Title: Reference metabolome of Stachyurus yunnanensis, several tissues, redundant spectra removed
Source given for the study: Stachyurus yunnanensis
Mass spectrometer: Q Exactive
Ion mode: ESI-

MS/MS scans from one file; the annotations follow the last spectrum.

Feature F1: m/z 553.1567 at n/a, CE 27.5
125.0246|323[C6H5O3-] 161.0246|127[C9H5O3-] 169.0144|274[C7H5O5-] 193.0144|102[C9H5O5-] 288.0643|76 299.0566|71[C16H11O6-] 303.0877|68[C16H15O6-] 329.1032|147[C18H17O6-] 391.1037|999[C19H19O9-] 553.1556|384[C25H29O14- precursor]
Feature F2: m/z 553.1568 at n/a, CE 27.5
107.0141|77 123.0091|116 124.0169|140[C6H4O3-•] 125.0247|313[C6H5O3-] 151.0039|78 168.0066|70[C7H4O5-•] 169.0144|344[C7H5O5-] 383.1348|57 401.1456|217 553.1569|999[C25H29O14- precursor]
Feature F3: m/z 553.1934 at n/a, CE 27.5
59.0139|97[C2H3O2-] 136.0531|159[C8H8O2-•] 149.0246|155[C8H5O3-] 150.0324|529[C8H6O3-•] 151.0404|134[C8H7O3-] 165.0558|287[C9H9O3-] 195.0664|364[C10H11O4-] 311.0932|85[C18H15O5-] 343.1189|743[C19H19O6-] 391.1401|999[C20H23O8-]
Feature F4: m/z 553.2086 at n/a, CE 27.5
133.0297|347[C8H5O2-] 134.0376|210[C8H6O2-•] 135.0455|247[C8H7O2-] 149.0246|231[C8H5O3-] 150.0324|999[C8H6O3-•] 165.0558|824[C9H9O3-] 175.0402|238[C10H7O3-] 195.0663|316[C10H11O4-] 357.1346|590[C20H21O6-] 505.1872|856[C29H29O8-]
Feature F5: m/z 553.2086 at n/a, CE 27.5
122.0376|183[C7H6O2-•] 133.0296|336[C8H5O2-] 135.0453|203[C8H7O2-] 150.0325|999[C8H6O3-•] 165.0558|825[C9H9O3-] 175.0401|215[C10H7O3-] 195.0666|345[C10H11O4-] 357.1349|562[C20H21O6-] 505.1872|786[C29H29O8-] 553.2079|199[C30H33O10- precursor]

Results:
F1 (553.1567): Likely formula C25H30O14 ([M-H]-, ion C25H29O14-).
F2 (553.1568): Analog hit: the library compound | CC(C)(O)C=C1C(=O)C(C)(C)C(=O)C(C)(C)C1(O)OC1OC(COC(=O)c2cc(O)c(O)c(O)c2)C(O)C(O)C1O | [M-H]- | delta -30.0470 | -C2H6. Formula C25H30O14, [M-H]-. The formula is firmer than the structure.
F3 (553.1934): Likely formula C26H34O13 ([M-H]-, ion C26H33O13-).
F4 (553.2086): Ion formula C30H33O10-; adduct and structure open.
F5 (553.2086): Ion formula C30H33O10-; adduct and structure open.
